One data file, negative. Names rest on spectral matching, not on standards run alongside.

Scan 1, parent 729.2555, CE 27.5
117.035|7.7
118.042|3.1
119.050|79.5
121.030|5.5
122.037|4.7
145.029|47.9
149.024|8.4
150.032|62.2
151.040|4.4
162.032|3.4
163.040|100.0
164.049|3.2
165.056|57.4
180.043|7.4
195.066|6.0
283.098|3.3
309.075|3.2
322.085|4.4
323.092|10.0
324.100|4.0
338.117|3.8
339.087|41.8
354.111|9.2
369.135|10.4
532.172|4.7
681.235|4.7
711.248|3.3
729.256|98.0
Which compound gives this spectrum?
C40H41O13-; most likely C40H42O13 as [M-H]-. No structure assigned. (p = 0.99).
Peak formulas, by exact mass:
117.035: C8H5O-
119.050: C8H7O-
121.030: C7H5O2-
145.029: C9H5O2-
149.024: C8H5O3-
150.032: C8H6O3-•
151.040: C8H7O3-
163.040: C9H7O3-
165.056: C9H9O3-
195.066: C10H11O4-
323.092: C19H15O5-
339.087: C19H15O6-
369.135: C21H21O6-
681.235: C39H37O11-
729.256: C40H41O13- precursor

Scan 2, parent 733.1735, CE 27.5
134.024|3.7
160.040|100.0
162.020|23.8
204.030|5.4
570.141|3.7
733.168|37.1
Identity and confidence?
Not annotated.

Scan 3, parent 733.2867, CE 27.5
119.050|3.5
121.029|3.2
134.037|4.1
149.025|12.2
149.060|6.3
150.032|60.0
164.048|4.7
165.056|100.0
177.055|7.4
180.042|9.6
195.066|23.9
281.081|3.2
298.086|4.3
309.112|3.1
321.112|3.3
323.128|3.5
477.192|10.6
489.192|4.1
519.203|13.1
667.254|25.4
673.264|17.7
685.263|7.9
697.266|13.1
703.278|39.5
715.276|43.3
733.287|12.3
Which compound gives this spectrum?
Ion formula C40H45O13-; adduct and structure open. Class: Furanoid lignans. (p = 0.99).
Peak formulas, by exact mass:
149.025: C8H5O3-
150.032: C8H6O3-•
165.056: C9H9O3-
177.055: C10H9O3-
195.066: C10H11O4-
477.192: C28H29O7-
489.192: C29H29O7-
519.203: C30H31O8-
667.254: C39H39O10-
673.264: C38H41O11-
697.266: C40H41O11-
703.278: C39H43O12-
715.276: C40H43O12-
733.287: C40H45O13- precursor

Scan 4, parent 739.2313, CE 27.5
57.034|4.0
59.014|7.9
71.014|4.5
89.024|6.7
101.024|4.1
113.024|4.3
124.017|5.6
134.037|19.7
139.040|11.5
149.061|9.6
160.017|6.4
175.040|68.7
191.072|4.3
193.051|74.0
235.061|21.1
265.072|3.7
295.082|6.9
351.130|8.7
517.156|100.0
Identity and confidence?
C30H43O21-; most likely C28H40O19 as [M+CH3COO]-. No structure assigned. (p = 0.93).
Structure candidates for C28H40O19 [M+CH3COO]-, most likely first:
COc1cc(C=CC(=O)OCC2OC(OC3(CO)OC(CO)C(O)C3O)C(O)C(O)C2O)ccc1OC1OC(CO)C(O)C(O)C1O (in silico): 11%
none of these: 89%
Peak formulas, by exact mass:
57.034: C3H5O-
59.014: C2H3O2-
71.014: C3H3O2-
89.024: C3H5O3-
101.024: C4H5O3-
113.024: C5H5O3-
134.037: C8H6O2-•
139.040: C7H7O3-
149.061: C9H9O2-
175.040: C10H7O3-
191.072: C11H11O3-
193.051: C10H9O4-
235.061: C12H11O5-
295.082: C14H15O7-
351.130: C14H23O10-
517.156: C22H29O14-

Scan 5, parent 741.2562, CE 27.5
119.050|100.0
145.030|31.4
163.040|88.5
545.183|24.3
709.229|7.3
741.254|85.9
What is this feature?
C41H41O13-; most likely C41H42O13 as [M-H]-. No structure assigned. (p = 0.95).
Structure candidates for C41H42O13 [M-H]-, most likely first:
COc1cc(C(OC)C(COC(=O)C=Cc2ccc(O)cc2)Oc2c(OC)cc(C3Oc4c(OC)cc(C=CC=O)cc4C3CO)cc2OC)ccc1O (in silico): 8%
COc1cc(C=CC(=O)OCC(Oc2c(OC)cc(C=CCOC(=O)C=Cc3ccc(O)cc3)cc2OC)C(OC)c2ccc(O)c(OC)c2)ccc1O (in silico): 5%
none of these: 87%
Peak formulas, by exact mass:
119.050: C8H7O-
145.030: C9H5O2-
163.040: C9H7O3-
545.183: C31H29O9-
709.229: C40H37O12-
741.254: C41H41O13- precursor

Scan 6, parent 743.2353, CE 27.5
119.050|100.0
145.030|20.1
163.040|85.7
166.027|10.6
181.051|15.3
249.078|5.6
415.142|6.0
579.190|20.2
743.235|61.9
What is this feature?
Ion formula C40H39O14-; adduct and structure open. (p = 0.95).
Peak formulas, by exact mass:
119.050: C8H7O-
145.030: C9H5O2-
163.040: C9H7O3-
166.027: C8H6O4-•
181.051: C9H9O4-
249.078: C13H13O5-
579.190: C31H31O11-
743.235: C40H39O14- precursor

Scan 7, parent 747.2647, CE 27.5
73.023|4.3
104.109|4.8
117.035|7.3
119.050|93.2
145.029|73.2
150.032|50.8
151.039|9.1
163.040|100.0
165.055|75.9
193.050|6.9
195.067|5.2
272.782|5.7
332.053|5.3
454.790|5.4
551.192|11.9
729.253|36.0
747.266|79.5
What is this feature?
C40H43O14- fits the precursor and fragments; [M-H]- of C40H44O14. Structure not assigned.
Peak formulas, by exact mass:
117.035: C8H5O-
119.050: C8H7O-
145.029: C9H5O2-
150.032: C8H6O3-•
151.039: C8H7O3-
163.040: C9H7O3-
165.055: C9H9O3-
193.050: C10H9O4-
195.067: C10H11O4-
551.192: C30H31O10-
729.253: C40H41O13-
747.266: C40H43O14- precursor

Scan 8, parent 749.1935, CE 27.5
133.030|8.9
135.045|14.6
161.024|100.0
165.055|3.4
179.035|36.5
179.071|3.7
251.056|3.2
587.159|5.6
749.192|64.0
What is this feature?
C34H37O19-; most likely C34H38O19 as [M-H]-. No structure assigned. (p = 0.96).
Peak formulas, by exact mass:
133.030: C8H5O2-
135.045: C8H7O2-
161.024: C9H5O3-
179.035: C9H7O4-
587.159: C32H27O11-
749.192: C34H37O19- precursor

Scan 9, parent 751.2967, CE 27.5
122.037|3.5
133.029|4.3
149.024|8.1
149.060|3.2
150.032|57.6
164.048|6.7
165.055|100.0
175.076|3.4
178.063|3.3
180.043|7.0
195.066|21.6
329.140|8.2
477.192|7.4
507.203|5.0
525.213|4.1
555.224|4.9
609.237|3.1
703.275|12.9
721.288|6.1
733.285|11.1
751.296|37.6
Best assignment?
C40H47O14-; most likely C40H48O14 as [M-H]-. No structure assigned. (p = 0.98).
Structure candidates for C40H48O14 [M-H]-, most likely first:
COc1cc(C(O)C(CO)Oc2ccc(CC3COC(c4ccc(OC(CO)C(O)c5ccc(O)c(OC)c5)c(OC)c4)C3CO)cc2OC)ccc1O (in silico): 15%
none of these: 85%
Peak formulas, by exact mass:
133.029: C8H5O2-
149.024: C8H5O3-
150.032: C8H6O3-•
165.055: C9H9O3-
195.066: C10H11O4-
329.140: C19H21O5-
477.192: C28H29O7-
507.203: C29H31O8-
525.213: C29H33O9-
555.224: C30H35O10-
703.275: C39H43O12-
721.288: C39H45O13-
733.285: C40H45O13-
751.296: C40H47O14- precursor

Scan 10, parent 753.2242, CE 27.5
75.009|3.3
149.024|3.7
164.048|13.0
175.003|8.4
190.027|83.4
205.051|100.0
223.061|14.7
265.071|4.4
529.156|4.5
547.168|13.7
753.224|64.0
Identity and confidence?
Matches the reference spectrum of 3',6-Disinapoylsucrose. Formula C34H42O19, ion [M-H]-, structure COc1cc(C=CC(=O)OCC2OC(OC3(CO)OC(CO)C(O)C3OC(=O)C=Cc3cc(OC)c(O)c(OC)c3)C(O)C(O)C2O)cc(OC)c1O. Regioisomers cannot be ruled out by MS2. (Cinnamic acids and derivatives).
Peak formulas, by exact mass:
149.024: C8H5O3-
164.048: C9H8O3-•
190.027: C10H6O4-•
205.051: C11H9O4-
223.061: C11H11O5-
265.071: C13H13O6-
529.156: C23H29O14-
547.168: C23H31O15-
753.224: C34H41O19- precursor

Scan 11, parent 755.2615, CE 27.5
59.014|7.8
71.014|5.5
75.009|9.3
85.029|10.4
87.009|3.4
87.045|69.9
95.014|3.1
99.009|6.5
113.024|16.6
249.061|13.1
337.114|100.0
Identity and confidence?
Level 4: C31H47O21-.
Peak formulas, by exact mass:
59.014: C2H3O2-
71.014: C3H3O2-
75.009: C2H3O3-
85.029: C4H5O2-
87.045: C4H7O2-
99.009: C4H3O3-
113.024: C5H5O3-
249.061: C9H13O8-
337.114: C13H21O10-

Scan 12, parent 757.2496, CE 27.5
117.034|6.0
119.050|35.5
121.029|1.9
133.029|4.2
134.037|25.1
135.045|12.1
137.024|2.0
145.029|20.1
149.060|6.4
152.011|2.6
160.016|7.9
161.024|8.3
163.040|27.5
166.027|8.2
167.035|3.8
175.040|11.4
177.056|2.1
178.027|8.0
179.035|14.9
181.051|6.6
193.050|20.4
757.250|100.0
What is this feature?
C41H41O14-; most likely C41H42O14 as [M-H]-. No structure assigned. (p = 0.98).
Structure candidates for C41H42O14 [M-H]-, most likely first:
COc1cc(C=CC(=O)OCC=Cc2cc(OC)c(OC(COC(=O)C=Cc3ccc(O)c(OC)c3)C(O)c3ccc(O)c(OC)c3)c(OC)c2)ccc1O: 8%
COc1cc(C=CC(=O)OCC2C(c3cc(OC)c(O)c(OC)c3)OC(c3cc(OC)c(O)c(OC)c3)C2COC(=O)C=Cc2ccc(O)cc2)ccc1O (in silico): 4%
none of these: 88%
Peak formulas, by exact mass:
117.034: C8H5O-
119.050: C8H7O-
121.029: C7H5O2-
133.029: C8H5O2-
134.037: C8H6O2-•
135.045: C8H7O2-
137.024: C7H5O3-
145.029: C9H5O2-
149.060: C9H9O2-
161.024: C9H5O3-
163.040: C9H7O3-
166.027: C8H6O4-•
167.035: C8H7O4-
175.040: C10H7O3-
177.056: C10H9O3-
178.027: C9H6O4-•
179.035: C9H7O4-
181.051: C9H9O4-
193.050: C10H9O4-
757.250: C41H41O14- precursor

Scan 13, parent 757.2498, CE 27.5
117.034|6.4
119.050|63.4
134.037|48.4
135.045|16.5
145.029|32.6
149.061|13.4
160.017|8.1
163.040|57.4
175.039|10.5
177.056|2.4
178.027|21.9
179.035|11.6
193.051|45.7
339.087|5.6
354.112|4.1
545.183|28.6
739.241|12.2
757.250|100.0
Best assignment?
C41H41O14-; most likely C41H42O14 as [M-H]-. No structure assigned. (p = 0.98).
Structure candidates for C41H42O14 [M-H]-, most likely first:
COc1cc(C=CC(=O)OCC=Cc2cc(OC)c(OC(COC(=O)C=Cc3ccc(O)c(OC)c3)C(O)c3ccc(O)c(OC)c3)c(OC)c2)ccc1O: 8%
COc1cc(C=CC(=O)OCC2C(c3cc(OC)c(O)c(OC)c3)OC(c3cc(OC)c(O)c(OC)c3)C2COC(=O)C=Cc2ccc(O)cc2)ccc1O (in silico): 4%
none of these: 88%
Peak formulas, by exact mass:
117.034: C8H5O-
119.050: C8H7O-
134.037: C8H6O2-•
135.045: C8H7O2-
145.029: C9H5O2-
149.061: C9H9O2-
163.040: C9H7O3-
175.039: C10H7O3-
178.027: C9H6O4-•
179.035: C9H7O4-
193.051: C10H9O4-
339.087: C19H15O6-
545.183: C31H29O9-
739.241: C41H39O13-
757.250: C41H41O14- precursor

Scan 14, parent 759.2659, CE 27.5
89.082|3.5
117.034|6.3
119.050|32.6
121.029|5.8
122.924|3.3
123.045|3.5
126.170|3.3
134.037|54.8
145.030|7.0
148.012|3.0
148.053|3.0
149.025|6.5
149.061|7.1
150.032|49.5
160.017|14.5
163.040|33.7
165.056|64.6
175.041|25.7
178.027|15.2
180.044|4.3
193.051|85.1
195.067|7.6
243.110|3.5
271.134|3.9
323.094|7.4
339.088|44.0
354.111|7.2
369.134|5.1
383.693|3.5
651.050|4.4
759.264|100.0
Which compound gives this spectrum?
C41H43O14-; most likely C41H44O14 as [M-H]-. No structure assigned. (p = 0.98).
Peak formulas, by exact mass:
117.034: C8H5O-
119.050: C8H7O-
121.029: C7H5O2-
123.045: C7H7O2-
134.037: C8H6O2-•
145.030: C9H5O2-
149.025: C8H5O3-
149.061: C9H9O2-
150.032: C8H6O3-•
163.040: C9H7O3-
165.056: C9H9O3-
175.041: C10H7O3-
178.027: C9H6O4-•
193.051: C10H9O4-
195.067: C10H11O4-
243.110: C8H19O8-
271.134: C17H19O3-
323.094: C19H15O5-
339.088: C19H15O6-
369.134: C21H21O6-
759.264: C41H43O14- precursor

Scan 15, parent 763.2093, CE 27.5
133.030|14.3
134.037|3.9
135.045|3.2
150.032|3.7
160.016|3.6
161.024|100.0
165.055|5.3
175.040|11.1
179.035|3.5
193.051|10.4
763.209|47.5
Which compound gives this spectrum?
C35H39O19-; most likely C35H40O19 as [M-H]-. No structure assigned. Class: Carboxylic acids and derivatives. (p = 0.98).
Peak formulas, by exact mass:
133.030: C8H5O2-
161.024: C9H5O3-
165.055: C9H9O3-
175.040: C10H7O3-
193.051: C10H9O4-
763.209: C35H39O19- precursor

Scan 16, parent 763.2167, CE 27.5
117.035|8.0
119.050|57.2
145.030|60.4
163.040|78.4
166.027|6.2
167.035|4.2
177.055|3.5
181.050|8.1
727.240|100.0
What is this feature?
Unassigned.

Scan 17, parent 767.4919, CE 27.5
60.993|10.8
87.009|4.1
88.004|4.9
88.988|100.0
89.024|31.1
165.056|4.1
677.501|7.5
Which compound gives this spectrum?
Not annotated.

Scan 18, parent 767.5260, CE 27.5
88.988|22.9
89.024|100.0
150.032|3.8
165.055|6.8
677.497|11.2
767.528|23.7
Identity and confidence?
No confident match or formula.

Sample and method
Species named by the depositors: Oryza sativa
MS platform: Q Exactive
Study: Reference metabolome of Oryza sativa, several tissues, redundant spectra removed
